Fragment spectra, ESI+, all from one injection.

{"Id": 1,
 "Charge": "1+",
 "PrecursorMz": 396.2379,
 "msms": [[125.0596, 8, "C7H9O2+"], [135.1166, 13, "C10H15+"], [147.1168, 10, "C11H15+"], [153.0911, 16, "C9H13O2+"], [195.1382, 7, "C12H19O2+"], [209.1539, 24, "C13H21O2+"], [217.1232, 8, "C14H17O2+"], [255.1747, 11, "C18H23O+"], [259.1334, 7], [273.1849, 23, "C18H25O2+"], [283.1687, 13, "C19H23O2+"], [291.1953, 21, "C18H27O3+"], [301.1796, 31, "C19H25O3+"], [305.1387, 9], [315.1959, 8, "C20H27O3+"], [319.1550, 8, "C18H23O5+"], [319.1909, 16, "C19H27O4+"], [329.1750, 14, "C20H25O4+"], [347.1856, 100, "C20H27O5+"], [361.2019, 14, "C21H29O5+"], [365.1955, 12, "C20H29O6+"], [379.2127, 53, "C21H31O6+"]]}
Ion C21H34NO6+, likely [M+NH4]+ of C21H30O6; structure open. Confidence 0.99. Retention time: 9.3 min.

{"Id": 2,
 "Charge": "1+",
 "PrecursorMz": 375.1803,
 "msms": [[105.0701, 20, "C8H9+"], [147.0802, 19, "C10H11O+"], [157.1015, 17, "C12H13+"], [209.1326, 28, "C16H17+"], [223.1118, 23, "C16H15O+"], [227.1068, 19, "C15H15O2+"], [237.1271, 20, "C17H17O+"], [241.1228, 19, "C16H17O2+"], [251.1427, 17, "C18H19O+"], [255.1016, 17, "C16H15O3+"], [255.1380, 31, "C17H19O2+"], [269.1537, 29, "C18H21O2+"], [273.1481, 17, "C17H21O3+"], [283.1330, 23, "C18H19O3+"], [297.1485, 35, "C19H21O3+"], [315.1583, 30, "C19H23O4+"], [325.1441, 21, "C20H21O4+"], [329.1746, 30, "C20H25O4+"], [343.1544, 26, "C20H23O5+"], [357.1681, 31], [357.2066, 25], [375.1794, 100, "C21H27O6+ precursor"]]}
Ion formula C21H27O6+; adduct and structure open. Confidence 1.00. Retention time: 8.8 min.

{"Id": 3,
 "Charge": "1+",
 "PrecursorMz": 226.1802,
 "msms": [[79.0544, 6, "C6H7+"], [81.0700, 24, "C6H9+"], [83.0856, 25, "C6H11+"], [91.0542, 12, "C7H7+"], [93.0699, 12, "C7H9+"], [95.0855, 25, "C7H11+"], [97.0648, 7, "C6H9O+"], [97.1012, 16, "C7H13+"], [107.0855, 19, "C8H11+"], [109.1012, 6, "C8H13+"], [111.0804, 8, "C7H11O+"], [114.0915, 6, "C6H12NO+"], [121.1012, 19, "C9H13+"], [124.1122, 9, "C8H14N+"], [138.1277, 6, "C9H16N+"], [163.1481, 36, "C12H19+"], [173.1325, 9, "C13H17+"], [180.1747, 80, "C12H22N+"], [181.1586, 12, "C12H21O+"], [198.1852, 11], [208.1691, 7, "C13H22NO+"], [226.1802, 100, "C13H24NO2+ precursor"]]}
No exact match. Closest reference: Brassylic acid, O=C(O)CCCCCCCCCCCC(=O)O ([M+H-H2O]+ 227.1642), shifted by -0.9840 (+HN -O). 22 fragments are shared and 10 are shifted. That gives C13H24NO2+. Likely change: O replaced by NH (such as acid to amide). Treat the relationship as a lead only. Retention time: 9.1 min.

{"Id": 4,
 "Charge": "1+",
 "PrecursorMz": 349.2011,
 "msms": [[107.0857, 35, "C8H11+"], [171.1167, 37, "C13H15+"], [173.0964, 46, "C12H13O+"], [187.1120, 35, "C13H15O+"], [193.0862, 51, "C11H13O3+"], [197.1324, 43, "C15H17+"], [203.1069, 43, "C13H15O2+"], [211.1487, 42, "C16H19+"], [219.1017, 54, "C13H15O3+"], [221.1172, 36, "C13H17O3+"], [229.1227, 59, "C15H17O2+"], [243.1387, 37, "C16H19O2+"], [257.1538, 100, "C17H21O2+"], [261.1479, 37, "C16H21O3+"], [271.1349, 40], [271.1684, 46, "C18H23O2+"], [275.1642, 35, "C17H23O3+"], [285.1850, 58, "C19H25O2+"], [303.1956, 37, "C19H27O3+"], [313.1801, 52, "C20H25O3+"], [331.1905, 81, "C20H27O4+"], [349.2016, 81, "C20H29O5+ precursor"]]}
Ion formula C20H29O5+; adduct and structure open. Confidence 1.00. Retention time: 8.9 min.

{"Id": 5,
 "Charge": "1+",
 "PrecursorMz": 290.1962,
 "msms": [[109.1012, 9, "C8H13+"], [111.0441, 21, "C6H7O2+"], [111.0804, 5, "C7H11O+"], [115.0390, 3], [121.1013, 4, "C9H13+"], [135.1168, 7, "C10H15+"], [145.1013, 5, "C11H13+"], [153.1274, 16, "C10H17O+"], [163.1118, 31, "C11H15O+"], [173.0961, 7, "C12H13O+"], [181.1223, 39, "C11H17O2+"], [191.1066, 50, "C12H15O2+"], [209.1172, 23, "C12H17O3+"], [227.1279, 100, "C12H19O4+"], [241.1436, 41]]}
Level 3: related to the [M+NH4]+ ion of 4-Oxododecanedioic acid, O=C(O)CCCCCCCC(=O)CCC(=O)O, with +C2H4 (+28.0313 Da). 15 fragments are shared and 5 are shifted. So [M+NH4]+ of C14H24O5. The scaffold is a hypothesis. Retention time: 9.2 min.

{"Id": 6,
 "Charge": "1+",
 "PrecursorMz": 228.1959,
 "msms": [[81.0700, 42, "C6H9+"], [83.0857, 35, "C6H11+"], [93.0699, 13, "C7H9+"], [95.0856, 100, "C7H11+"], [97.0648, 8, "C6H9O+"], [97.1012, 25, "C7H13+"], [105.0698, 7, "C8H9+"], [107.0856, 9, "C8H11+"], [109.1012, 67, "C8H13+"], [111.0805, 10, "C7H11O+"], [119.0857, 18, "C9H11+"], [123.1168, 8, "C9H15+"], [133.1012, 24, "C10H13+"], [135.1168, 7, "C10H15+"], [137.0961, 10], [147.1169, 12, "C11H15+"], [149.1326, 6, "C11H17+"], [151.1483, 11, "C11H19+"], [175.1482, 73, "C13H19+"], [193.1588, 29, "C13H21O+"], [211.1693, 10, "C13H23O2+"], [228.1962, 12, "C13H26NO2+ precursor"]]}
Ion formula C13H26NO2+; adduct and structure open. Class: Fatty Acyls. Confidence 1.00. Retention time: 9.4 min.

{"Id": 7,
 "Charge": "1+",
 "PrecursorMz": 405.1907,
 "msms": [[119.0854, 15, "C9H11+"], [133.1014, 13, "C10H13+"], [157.1013, 14, "C12H13+"], [159.1171, 12, "C12H15+"], [171.1170, 13, "C13H15+"], [173.0972, 13, "C12H13O+"], [211.1121, 13, "C15H15O+"], [225.1287, 20], [239.1441, 14, "C17H19O+"], [253.1229, 14, "C17H17O2+"], [257.1539, 12, "C17H21O2+"], [267.1389, 18, "C18H19O2+"], [285.1487, 18, "C18H21O3+"], [295.1336, 16, "C19H19O3+"], [313.1439, 16, "C19H21O4+"], [327.1592, 18, "C20H23O4+"], [345.1696, 12, "C20H25O5+"], [355.1537, 17, "C21H23O5+"], [373.1655, 22, "C21H25O6+"], [387.1794, 17, "C22H27O6+"], [387.2177, 16], [405.1907, 100, "C22H29O7+ precursor"]]}
Ion formula C22H29O7+; adduct and structure open. Confidence 1.00. Retention time: 9.0 min.

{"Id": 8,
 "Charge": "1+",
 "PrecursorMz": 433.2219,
 "msms": [[95.0856, 17, "C7H11+"], [107.0857, 15, "C8H11+"], [121.1010, 16, "C9H13+"], [145.1014, 16, "C11H13+"], [157.1015, 18, "C12H13+"], [159.0809, 16, "C11H11O+"], [159.1174, 16, "C12H15+"], [183.1169, 16, "C14H15+"], [197.1320, 18, "C15H17+"], [281.1181, 16], [281.1537, 14, "C19H21O2+"], [295.1330, 16], [295.1697, 19, "C20H23O2+"], [309.1853, 16, "C21H25O2+"], [313.1441, 19, "C19H21O4+"], [323.1648, 18, "C21H23O3+"], [337.1807, 17, "C22H25O3+"], [341.1742, 18, "C21H25O4+"], [355.1900, 20, "C22H27O4+"], [383.1844, 17, "C23H27O5+"], [415.2112, 27, "C24H31O6+"], [433.2221, 100, "C24H33O7+ precursor"]]}
Ion C24H33O7+, likely [M+H]+ of C24H32O7; structure open. Confidence 0.71. Retention time: 9.4 min.

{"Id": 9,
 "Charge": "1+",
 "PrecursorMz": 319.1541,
 "msms": [[157.1012, 42, "C12H13+"], [159.1165, 31, "C12H15+"], [171.1170, 56, "C13H15+"], [185.0955, 28, "C13H13O+"], [185.1322, 36, "C14H17+"], [199.1117, 52, "C14H15O+"], [199.1481, 33, "C15H19+"], [213.1278, 47, "C15H17O+"], [217.1223, 31, "C14H17O2+"], [227.1069, 44, "C15H15O2+"], [241.1220, 49, "C16H17O2+"], [245.1177, 30, "C15H17O3+"], [259.1333, 54, "C16H19O3+"], [259.1695, 39], [273.1852, 60], [287.1283, 100, "C17H19O4+"], [287.1643, 33], [301.1438, 45, "C18H21O4+"], [301.1801, 69], [301.2160, 36], [305.1381, 59, "C17H21O5+"], [319.1547, 76, "C18H23O5+ precursor"]]}
Ion formula C18H23O5+; adduct and structure open. Confidence 1.00. Retention time: 9.5 min.

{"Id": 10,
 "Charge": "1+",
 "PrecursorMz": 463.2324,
 "msms": [[119.0858, 100, "C9H11+"], [121.1013, 92, "C9H13+"], [123.0803, 68, "C8H11O+"], [159.0809, 99, "C11H11O+"], [163.0757, 80, "C10H11O2+"], [185.0963, 67, "C13H13O+"], [197.1327, 76, "C15H17+"], [211.1123, 79, "C15H15O+"], [213.0920, 73, "C14H13O2+"], [225.1271, 75, "C16H17O+"], [237.1276, 80, "C17H17O+"], [283.1340, 71, "C18H19O3+"], [307.1696, 80], [311.1289, 72], [311.1636, 75, "C20H23O3+"], [321.1854, 77, "C22H25O2+"], [325.1813, 78], [339.1598, 77], [339.1969, 67], [353.1751, 96, "C22H25O4+"], [413.1965, 67, "C24H29O6+"], [445.2272, 76]]}
Ion formula C25H35O8+; adduct and structure open. Confidence 0.97. Retention time: 9.0 min.

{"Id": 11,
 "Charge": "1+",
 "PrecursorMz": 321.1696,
 "msms": [[107.0856, 100, "C8H11+"], [119.0861, 12, "C9H11+"], [145.1018, 14, "C11H13+"], [159.1172, 12, "C12H15+"], [167.1068, 27, "C10H15O2+"], [173.0961, 15, "C12H13O+"], [173.1328, 17, "C13H17+"], [187.1116, 16, "C13H15O+"], [201.0912, 14, "C13H13O2+"], [201.1274, 19, "C14H17O+"], [215.1066, 15, "C14H15O2+"], [219.1384, 16, "C14H19O2+"], [229.0876, 12], [229.1226, 15, "C15H17O2+"], [243.1377, 24, "C16H19O2+"], [257.1540, 12, "C17H21O2+"], [261.1483, 24, "C16H21O3+"], [271.1330, 19, "C17H19O3+"], [275.1649, 15, "C17H23O3+"], [289.1443, 16, "C17H21O4+"], [303.1595, 24, "C18H23O4+"], [321.1703, 46, "C18H25O5+ precursor"]]}
Ion formula C18H25O5+; adduct and structure open. Confidence 1.00. Retention time: 8.6 min.

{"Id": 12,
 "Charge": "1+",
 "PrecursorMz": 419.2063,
 "msms": [[95.0855, 28, "C7H11+"], [105.0699, 29, "C8H9+"], [121.1011, 29, "C9H13+"], [145.1015, 30, "C11H13+"], [173.0967, 32, "C12H13O+"], [187.1119, 29, "C13H15O+"], [211.1115, 31, "C15H15O+"], [211.1480, 27, "C16H19+"], [215.1073, 26, "C14H15O2+"], [225.1289, 26], [229.1234, 26, "C15H17O2+"], [253.1225, 34, "C17H17O2+"], [267.1386, 27, "C18H19O2+"], [295.1689, 26, "C20H23O2+"], [299.1646, 27, "C19H23O3+"], [323.1637, 28, "C21H23O3+"], [327.1583, 35, "C20H23O4+"], [341.1759, 49, "C21H25O4+"], [369.1696, 33, "C22H25O5+"], [387.1822, 31], [401.1948, 27], [419.2075, 100, "C23H31O7+ precursor"]]}
Ion formula C23H31O7+; adduct and structure open. Confidence 0.98. Retention time: 8.9 min.

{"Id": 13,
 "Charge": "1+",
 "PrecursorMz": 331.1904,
 "msms": [[109.1014, 44, "C8H13+"], [111.1169, 39, "C8H15+"], [159.0803, 40, "C11H11O+"], [169.1023, 17], [171.1176, 18, "C13H15+"], [183.1179, 19, "C14H15+"], [185.0958, 22, "C13H13O+"], [199.1128, 17, "C14H15O+"], [211.1120, 22, "C15H15O+"], [225.1270, 23, "C16H17O+"], [225.1634, 21, "C17H21+"], [229.1234, 18, "C15H17O2+"], [239.1071, 17], [243.1387, 18, "C16H19O2+"], [253.1604, 14], [269.1893, 20, "C19H25O+"], [271.1337, 18, "C17H19O3+"], [271.1696, 18, "C18H23O2+"], [285.1495, 15, "C18H21O3+"], [285.1858, 27, "C19H25O2+"], [313.1812, 34], [331.1916, 100, "C20H27O4+ precursor"]]}
Ion formula C20H27O4+; adduct and structure open. Confidence 1.00. Retention time: 9.0 min.

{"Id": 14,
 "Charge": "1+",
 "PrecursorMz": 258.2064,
 "msms": [[81.0700, 10, "C6H9+"], [83.0856, 8, "C6H11+"], [93.0699, 4], [95.0855, 8, "C7H11+"], [97.1011, 6, "C7H13+"], [107.0855, 9, "C8H11+"], [111.0804, 3], [121.1011, 7, "C9H13+"], [163.1481, 22, "C12H19+"], [173.1325, 9, "C13H17+"], [180.1746, 26, "C12H22N+"], [181.1586, 11, "C12H21O+"], [198.1851, 4, "C12H24NO+"], [208.1694, 5, "C13H22NO+"], [226.1801, 100, "C13H24NO2+"]]}
Ion formula C14H28NO3+; adduct and structure open. Class: Fatty Acyls. Confidence 1.00. Retention time: 9.1 min.

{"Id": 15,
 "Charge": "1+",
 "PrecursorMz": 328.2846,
 "msms": [[95.0855, 14, "C7H11+"], [97.1012, 8, "C7H13+"], [123.0805, 4], [140.1070, 27, "C8H14NO+"], [156.1746, 5, "C10H22N+"], [172.1332, 100, "C9H18NO2+"], [296.2594, 5, "C18H34NO2+"], [310.2732, 5], [328.2847, 21, "C19H38NO3+ precursor"]]}
Ion formula C19H38NO3+; adduct and structure open. Confidence 1.00. Retention time: 9.2 min.

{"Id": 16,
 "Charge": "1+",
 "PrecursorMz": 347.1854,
 "msms": [[157.1014, 24, "C12H13+"], [159.1173, 30, "C12H15+"], [171.1167, 37, "C13H15+"], [183.1176, 28, "C14H15+"], [185.0961, 21, "C13H13O+"], [199.1111, 25, "C14H15O+"], [199.1482, 21, "C15H19+"], [213.0913, 21, "C14H13O2+"], [227.1069, 19, "C15H15O2+"], [227.1438, 25, "C16H19O+"], [241.1584, 22, "C17H21O+"], [255.1389, 24, "C17H19O2+"], [255.1752, 36, "C18H23O+"], [269.1538, 36, "C18H21O2+"], [273.1483, 26, "C17H21O3+"], [283.1693, 44, "C19H23O2+"], [287.1643, 42, "C18H23O3+"], [301.1797, 51, "C19H25O3+"], [311.1642, 20, "C20H23O3+"], [315.1594, 30, "C19H23O4+"], [329.1747, 41, "C20H25O4+"], [347.1860, 100, "C20H27O5+ precursor"]]}
Ion formula C20H27O5+; adduct and structure open. Confidence 1.00. Retention time: 9.1 min.

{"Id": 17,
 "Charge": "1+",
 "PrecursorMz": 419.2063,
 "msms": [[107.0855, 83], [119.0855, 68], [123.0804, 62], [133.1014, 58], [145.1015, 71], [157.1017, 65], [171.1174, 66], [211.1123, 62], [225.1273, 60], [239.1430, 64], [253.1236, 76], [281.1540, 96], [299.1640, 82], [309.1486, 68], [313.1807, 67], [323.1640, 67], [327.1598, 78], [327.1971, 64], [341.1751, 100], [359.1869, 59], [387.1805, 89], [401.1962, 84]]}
No annotation. Retention time: 9.2 min.

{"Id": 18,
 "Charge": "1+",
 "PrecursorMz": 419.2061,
 "msms": [[157.1014, 31, "C12H13+"], [187.1120, 26, "C13H15O+"], [211.1117, 25, "C15H15O+"], [225.1279, 36, "C16H17O+"], [239.1073, 31, "C16H15O2+"], [239.1432, 28, "C17H19O+"], [241.1225, 26, "C16H17O2+"], [253.1225, 31, "C17H17O2+"], [267.1382, 36, "C18H19O2+"], [281.1542, 34, "C19H21O2+"], [295.1687, 31, "C20H23O2+"], [309.1482, 26, "C20H21O3+"], [313.1429, 26, "C19H21O4+"], [323.1645, 34, "C21H23O3+"], [327.1224, 24], [327.1604, 33], [341.1747, 45, "C21H25O4+"], [369.1696, 33, "C22H25O5+"], [373.2020, 26, "C22H29O5+"], [387.1808, 26, "C22H27O6+"], [401.1956, 36, "C23H29O6+"], [419.2083, 100, "C23H31O7+ precursor"]]}
Ion formula C23H31O7+; adduct and structure open. Confidence 1.00. Retention time: 8.5 min.

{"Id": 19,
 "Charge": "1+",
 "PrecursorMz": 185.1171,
 "msms": [[79.0545, 22, "C6H7+"], [81.0701, 13, "C6H9+"], [83.0494, 6, "C5H7O+"], [83.0856, 44, "C6H11+"], [84.9599, 39], [93.0699, 22, "C7H9+"], [97.0647, 5, "C6H9O+"], [97.1012, 100, "C7H13+"], [102.9702, 10], [107.0855, 41, "C8H11+"], [111.0444, 5, "C6H7O2+"], [111.0806, 7, "C7H11O+"], [120.9808, 7], [125.0599, 9, "C7H9O2+"], [125.0961, 59, "C8H13O+"], [135.0806, 10, "C9H11O+"], [142.0775, 8], [143.0852, 7], [143.9968, 10], [157.1010, 12], [162.0074, 5], [170.1095, 7]]}
Ion formula C10H17O3+; adduct and structure open. Confidence 1.00. Retention time: 9.3 min.

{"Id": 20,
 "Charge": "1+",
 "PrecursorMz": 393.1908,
 "msms": [[119.0856, 20, "C9H11+"], [157.1014, 26, "C12H13+"], [171.1172, 23, "C13H15+"], [185.1332, 20, "C14H17+"], [213.1262, 30], [241.1220, 35, "C16H17O2+"], [255.1388, 45, "C17H19O2+"], [259.1335, 19, "C16H19O3+"], [269.1174, 22], [269.1538, 21, "C18H21O2+"], [273.1480, 23, "C17H21O3+"], [283.1330, 26, "C18H19O3+"], [283.1696, 22, "C19H23O2+"], [287.1646, 22, "C18H23O3+"], [297.1483, 28, "C19H21O3+"], [301.1440, 36, "C18H21O4+"], [315.1586, 36, "C19H23O4+"], [315.1958, 19, "C20H27O3+"], [333.1702, 29, "C19H25O5+"], [361.1640, 23, "C20H25O6+"], [375.1794, 21, "C21H27O6+"], [393.1909, 100, "C21H29O7+ precursor"]]}
Ion C21H29O7+, likely [M+H]+ of C21H28O7; structure open. Confidence 0.85. Retention time: 9.2 min.

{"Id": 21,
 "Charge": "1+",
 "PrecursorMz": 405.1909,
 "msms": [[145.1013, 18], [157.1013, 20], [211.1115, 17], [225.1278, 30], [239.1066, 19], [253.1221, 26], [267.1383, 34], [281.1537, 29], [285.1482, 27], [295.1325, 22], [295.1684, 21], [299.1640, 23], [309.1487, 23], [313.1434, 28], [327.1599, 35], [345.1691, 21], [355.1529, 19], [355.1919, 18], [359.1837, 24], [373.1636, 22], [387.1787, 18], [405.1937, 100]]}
No annotation. Retention time: 8.6 min.

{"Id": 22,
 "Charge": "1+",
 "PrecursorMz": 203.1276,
 "msms": [[79.0544, 7, "C6H7+"], [81.0700, 6, "C6H9+"], [83.0856, 22, "C6H11+"], [93.0699, 7, "C7H9+"], [97.1012, 83, "C7H13+"], [107.0855, 30, "C8H11+"], [125.0961, 100, "C8H13O+"], [135.0804, 20, "C9H11O+"], [153.0910, 14, "C9H13O2+"], [157.1224, 6, "C9H17O2+"], [171.1016, 4, "C9H15O3+"], [189.1120, 3], [203.1276, 30, "C10H19O4+ precursor"]]}
Ion formula C10H19O4+; adduct and structure open. May be an in-source fragment. Confidence 1.00. Retention time: 9.3 min.

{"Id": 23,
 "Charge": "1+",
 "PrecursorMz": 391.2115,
 "msms": [[149.0234, 100, "C8H5O3+"], [167.0338, 10, "C8H7O4+"], [197.1328, 4], [211.1122, 5, "C15H15O+"], [225.1280, 4, "C16H17O+"], [253.1228, 4], [257.1541, 3], [267.1375, 4], [267.1740, 3], [271.1700, 4, "C18H23O2+"], [281.1538, 3], [285.1487, 4], [285.1847, 3], [295.1691, 3], [299.1640, 4], [313.1438, 4], [313.1808, 5, "C20H25O3+"], [331.1534, 3], [359.1492, 3], [359.1881, 5], [373.2025, 3], [391.2145, 5, "C22H31O6+ precursor"]]}
Ion formula C22H31O6+; adduct and structure open. Confidence 1.00. Retention time: 9.2 min.

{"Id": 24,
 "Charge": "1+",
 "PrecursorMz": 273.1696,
 "msms": [[83.0494, 14, "C5H7O+"], [93.0699, 9, "C7H9+"], [107.0856, 10, "C8H11+"], [109.1012, 14, "C8H13+"], [111.0442, 58, "C6H7O2+"], [111.0805, 13, "C7H11O+"], [121.1012, 13, "C9H13+"], [135.1167, 17, "C10H15+"], [145.1012, 16, "C11H13+"], [149.0965, 9, "C10H13O+"], [153.1275, 43, "C10H17O+"], [163.1118, 62, "C11H15O+"], [171.1163, 9, "C13H15+"], [173.0960, 14, "C12H13O+"], [181.1223, 72, "C11H17O2+"], [191.1066, 77, "C12H15O2+"], [209.1170, 28, "C12H17O3+"], [213.1277, 11], [214.1887, 10], [227.1276, 100, "C12H19O4+"], [241.1435, 11, "C13H21O4+"], [255.2511, 18]]}
Ion C14H25O5+, likely [M+H]+ of C14H24O5; structure open. Confidence 0.99. Retention time: 9.2 min.

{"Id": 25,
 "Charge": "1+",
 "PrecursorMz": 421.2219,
 "msms": [[95.0856, 63, "C7H11+"], [119.0857, 73, "C9H11+"], [145.1013, 78, "C11H13+"], [161.0963, 69, "C11H13O+"], [195.1172, 75, "C15H15+"], [199.1118, 66, "C14H15O+"], [223.1114, 70, "C16H15O+"], [241.1234, 70, "C16H17O2+"], [255.1383, 96, "C17H19O2+"], [269.1177, 87], [269.1537, 100, "C18H21O2+"], [283.1336, 70], [283.1693, 65, "C19H23O2+"], [301.1431, 74, "C18H21O4+"], [311.1274, 65], [311.1654, 94], [325.1797, 92, "C21H25O3+"], [329.1383, 74], [329.1761, 63], [343.1905, 89, "C21H27O4+"], [389.1597, 80], [403.2105, 69, "C23H31O6+"]]}
Ion formula C23H33O7+; adduct and structure open. Confidence 0.99. Retention time: 9.0 min.

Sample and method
Source given for the study: environmental samples
Mass spectrometer: Q Exactive
Study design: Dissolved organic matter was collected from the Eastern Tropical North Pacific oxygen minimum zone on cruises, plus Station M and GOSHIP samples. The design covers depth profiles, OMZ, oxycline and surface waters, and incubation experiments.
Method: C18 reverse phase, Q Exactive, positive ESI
Extract: solid phase extraction (PPL), methanol
Material: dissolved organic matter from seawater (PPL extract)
Project: Lab ETNP 2017 and 2018
